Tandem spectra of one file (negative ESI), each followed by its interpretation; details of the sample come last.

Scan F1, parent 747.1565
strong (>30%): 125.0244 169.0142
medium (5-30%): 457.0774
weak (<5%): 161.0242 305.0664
Likely formula C37H32O17 ([M-H]-, ion C37H31O17-). Collision energy 27.5.
Peak assignments: m/z 125.0244 C6H5O3- | m/z 169.0142 C7H5O5- | m/z 305.0664 C15H13O7- | m/z 457.0774 C22H17O11-

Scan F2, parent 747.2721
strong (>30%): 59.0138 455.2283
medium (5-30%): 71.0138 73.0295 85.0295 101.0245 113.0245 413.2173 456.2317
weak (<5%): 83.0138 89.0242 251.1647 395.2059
Level 4: C33H47O19-. Collision energy 27.5.
Peak assignments: m/z 59.0138 C2H3O2- | m/z 71.0138 C3H3O2- | m/z 73.0295 C3H5O2- | m/z 85.0295 C4H5O2- | m/z 101.0245 C4H5O3- | m/z 113.0245 C5H5O3- | m/z 413.2173 C21H33O8- | m/z 455.2283 C23H35O9-

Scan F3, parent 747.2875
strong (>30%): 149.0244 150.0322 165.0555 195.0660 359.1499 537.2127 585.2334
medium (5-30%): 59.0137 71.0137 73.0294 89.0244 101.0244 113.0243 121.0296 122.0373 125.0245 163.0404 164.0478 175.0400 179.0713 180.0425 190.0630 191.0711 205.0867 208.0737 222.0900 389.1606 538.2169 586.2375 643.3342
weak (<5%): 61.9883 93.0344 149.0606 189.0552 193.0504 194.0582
Likely formula C37H48O16 ([M-H]-, ion C37H47O16-). Collision energy 27.5.
Peak assignments: m/z 59.0137 C2H3O2- | m/z 71.0137 C3H3O2- | m/z 73.0294 C3H5O2- | m/z 89.0244 C3H5O3- | m/z 93.0344 C6H5O- | m/z 101.0244 C4H5O3- | m/z 113.0243 C5H5O3- | m/z 121.0296 C7H5O2- | m/z 122.0373 C7H6O2-• | m/z 125.0245 C6H5O3- | m/z 149.0244 C8H5O3- | m/z 149.0606 C9H9O2- | m/z 150.0322 C8H6O3-• | m/z 163.0404 C9H7O3- | m/z 165.0555 C9H9O3- | m/z 175.0400 C10H7O3- | m/z 179.0713 C10H11O3- | m/z 189.0552 C11H9O3- | m/z 190.0630 C11H10O3-• | m/z 191.0711 C11H11O3- | m/z 193.0504 C10H9O4- | m/z 195.0660 C10H11O4- | m/z 205.0867 C12H13O3- | m/z 208.0737 C11H12O4-• | m/z 359.1499 C20H23O6- | m/z 389.1606 C21H25O7- | m/z 537.2127 C30H33O9- | m/z 585.2334 C31H37O11- loss of C6H10O5

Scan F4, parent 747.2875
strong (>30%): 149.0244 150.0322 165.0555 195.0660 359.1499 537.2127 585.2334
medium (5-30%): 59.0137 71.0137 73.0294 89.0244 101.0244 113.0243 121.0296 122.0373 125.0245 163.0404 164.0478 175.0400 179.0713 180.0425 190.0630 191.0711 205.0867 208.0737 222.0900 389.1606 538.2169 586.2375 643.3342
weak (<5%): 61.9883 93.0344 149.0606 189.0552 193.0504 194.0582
Likely formula C37H48O16 ([M-H]-, ion C37H47O16-). Collision energy 27.5.
Peak assignments: m/z 59.0137 C2H3O2- | m/z 71.0137 C3H3O2- | m/z 73.0294 C3H5O2- | m/z 89.0244 C3H5O3- | m/z 93.0344 C6H5O- | m/z 101.0244 C4H5O3- | m/z 113.0243 C5H5O3- | m/z 121.0296 C7H5O2- | m/z 122.0373 C7H6O2-• | m/z 125.0245 C6H5O3- | m/z 149.0244 C8H5O3- | m/z 149.0606 C9H9O2- | m/z 150.0322 C8H6O3-• | m/z 163.0404 C9H7O3- | m/z 165.0555 C9H9O3- | m/z 175.0400 C10H7O3- | m/z 179.0713 C10H11O3- | m/z 189.0552 C11H9O3- | m/z 190.0630 C11H10O3-• | m/z 191.0711 C11H11O3- | m/z 193.0504 C10H9O4- | m/z 195.0660 C10H11O4- | m/z 205.0867 C12H13O3- | m/z 208.0737 C11H12O4-• | m/z 359.1499 C20H23O6- | m/z 389.1606 C21H25O7- | m/z 537.2127 C30H33O9- | m/z 585.2334 C31H37O11- loss of C6H10O5

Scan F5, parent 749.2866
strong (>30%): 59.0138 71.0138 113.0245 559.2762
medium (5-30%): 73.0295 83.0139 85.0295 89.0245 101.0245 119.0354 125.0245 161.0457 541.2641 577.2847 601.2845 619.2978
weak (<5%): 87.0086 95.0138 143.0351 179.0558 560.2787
Composition C33H49O19-; not identified further. Collision energy 27.5.
Peak assignments: m/z 59.0138 C2H3O2- | m/z 71.0138 C3H3O2- | m/z 73.0295 C3H5O2- | m/z 83.0139 C4H3O2- | m/z 85.0295 C4H5O2- | m/z 89.0245 C3H5O3- | m/z 95.0138 C5H3O2- | m/z 101.0245 C4H5O3- | m/z 113.0245 C5H5O3- | m/z 119.0354 C4H7O4- | m/z 125.0245 C6H5O3- | m/z 143.0351 C6H7O4- | m/z 161.0457 C6H9O5- | m/z 541.2641 C27H41O11- | m/z 559.2762 C27H43O12- loss of C6H6O7 | m/z 619.2978 C29H47O14- loss of C4H2O5

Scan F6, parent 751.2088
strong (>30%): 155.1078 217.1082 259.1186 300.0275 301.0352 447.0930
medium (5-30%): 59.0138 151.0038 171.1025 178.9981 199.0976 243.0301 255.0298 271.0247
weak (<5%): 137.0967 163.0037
Best formula C34H40O19 as [M-H]-; not identified further. Collision energy 27.5.
Peak assignments: m/z 59.0138 C2H3O2- | m/z 137.0967 C9H13O- | m/z 155.1078 C9H15O2- | m/z 171.1025 C9H15O3- | m/z 199.0976 C10H15O4- | m/z 217.1082 C10H17O5- | m/z 243.0301 C13H7O5- | m/z 259.1186 C12H19O6- | m/z 300.0275 C15H8O7-• | m/z 301.0352 C15H9O7- | m/z 447.0930 C21H19O11-

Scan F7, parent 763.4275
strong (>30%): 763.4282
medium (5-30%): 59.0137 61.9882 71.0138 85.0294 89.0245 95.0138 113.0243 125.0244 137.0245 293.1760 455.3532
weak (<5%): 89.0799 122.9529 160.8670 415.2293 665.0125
Composition C41H63O13-; not identified further. Collision energy 27.5.
Peak assignments: m/z 59.0137 C2H3O2- | m/z 71.0138 C3H3O2- | m/z 85.0294 C4H5O2- | m/z 89.0245 C3H5O3- | m/z 95.0138 C5H3O2- | m/z 113.0243 C5H5O3- | m/z 125.0244 C6H5O3- | m/z 137.0245 C7H5O3- | m/z 293.1760 C17H25O4- | m/z 415.2293 C28H31O3- | m/z 455.3532 C30H47O3- | m/z 763.4282 precursor

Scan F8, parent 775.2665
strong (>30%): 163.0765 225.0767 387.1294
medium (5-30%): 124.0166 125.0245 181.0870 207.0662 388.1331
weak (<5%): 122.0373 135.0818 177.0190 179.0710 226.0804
Composition C34H47O20-; not identified further. Collision energy 27.5.
Peak assignments: m/z 125.0245 C6H5O3- | m/z 163.0765 C10H11O2- | m/z 177.0190 C9H5O4- | m/z 179.0710 C10H11O3- | m/z 181.0870 C10H13O3- | m/z 207.0662 C11H11O4- | m/z 225.0767 C11H13O5- | m/z 387.1294 C17H23O10-

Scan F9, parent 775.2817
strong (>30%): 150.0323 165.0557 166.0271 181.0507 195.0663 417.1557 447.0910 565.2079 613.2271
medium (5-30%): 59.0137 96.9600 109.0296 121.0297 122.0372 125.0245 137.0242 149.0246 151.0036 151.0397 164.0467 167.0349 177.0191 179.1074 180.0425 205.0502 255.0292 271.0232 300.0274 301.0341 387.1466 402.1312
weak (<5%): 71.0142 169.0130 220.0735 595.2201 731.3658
Likely formula C38H48O17 ([M-H]-, ion C38H47O17-). Class: Lignan glycosides. Collision energy 27.5.
Peak assignments: m/z 59.0137 C2H3O2- | m/z 71.0142 C3H3O2- | m/z 109.0296 C6H5O2- | m/z 121.0297 C7H5O2- | m/z 122.0372 C7H6O2-• | m/z 125.0245 C6H5O3- | m/z 137.0242 C7H5O3- | m/z 149.0246 C8H5O3- | m/z 150.0323 C8H6O3-• | m/z 151.0397 C8H7O3- | m/z 165.0557 C9H9O3- | m/z 166.0271 C8H6O4-• | m/z 167.0349 C8H7O4- | m/z 177.0191 C9H5O4- | m/z 179.1074 C11H15O2- | m/z 181.0507 C9H9O4- | m/z 195.0663 C10H11O4- | m/z 205.0502 C11H9O4- | m/z 300.0274 C15H8O7-• | m/z 417.1557 C22H25O8- | m/z 565.2079 C31H33O10- | m/z 595.2201 C32H35O11- loss of C6H12O6

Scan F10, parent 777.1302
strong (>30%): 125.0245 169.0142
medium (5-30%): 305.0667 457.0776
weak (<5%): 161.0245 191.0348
Likely formula C37H30O19 ([M-H]-, ion C37H29O19-). Collision energy 27.5.
Peak assignments: m/z 125.0245 C6H5O3- | m/z 161.0245 C9H5O3- | m/z 169.0142 C7H5O5- | m/z 305.0667 C15H13O7- | m/z 457.0776 C22H17O11-

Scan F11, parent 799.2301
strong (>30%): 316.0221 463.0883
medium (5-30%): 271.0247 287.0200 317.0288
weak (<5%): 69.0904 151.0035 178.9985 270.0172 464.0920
Likely formula C35H44O21 ([M-H]-, ion C35H43O21-). Class: Flavonoids. Collision energy 27.5.
Peak assignments: m/z 316.0221 C15H8O8-• | m/z 463.0883 C21H19O12-

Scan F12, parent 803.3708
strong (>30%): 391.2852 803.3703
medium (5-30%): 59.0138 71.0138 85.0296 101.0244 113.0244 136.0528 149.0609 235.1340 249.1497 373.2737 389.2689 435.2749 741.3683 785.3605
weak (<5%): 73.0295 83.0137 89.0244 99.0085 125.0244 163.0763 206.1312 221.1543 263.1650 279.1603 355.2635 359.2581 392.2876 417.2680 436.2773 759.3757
Likely formula C38H60O18 ([M-H]-, ion C38H59O18-). Collision energy 27.5.
Peak assignments: m/z 59.0138 C2H3O2- | m/z 71.0138 C3H3O2- | m/z 73.0295 C3H5O2- | m/z 83.0137 C4H3O2- | m/z 85.0296 C4H5O2- | m/z 89.0244 C3H5O3- | m/z 101.0244 C4H5O3- | m/z 113.0244 C5H5O3- | m/z 125.0244 C6H5O3- | m/z 136.0528 C8H8O2-• | m/z 149.0609 C9H9O2- | m/z 221.1543 C14H21O2- | m/z 235.1340 C14H19O3- | m/z 249.1497 C15H21O3- | m/z 279.1603 C16H23O4- | m/z 355.2635 C24H35O2- | m/z 389.2689 C24H37O4- | m/z 391.2852 C24H39O4- | m/z 435.2749 C25H39O6- | m/z 741.3683 C37H57O15- loss of CH2O3 | m/z 785.3605 C38H57O17- loss of H2O | m/z 803.3703 precursor

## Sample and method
Organism listed for the study: Ardisia japonica
Acquired on: Q Exactive
Title: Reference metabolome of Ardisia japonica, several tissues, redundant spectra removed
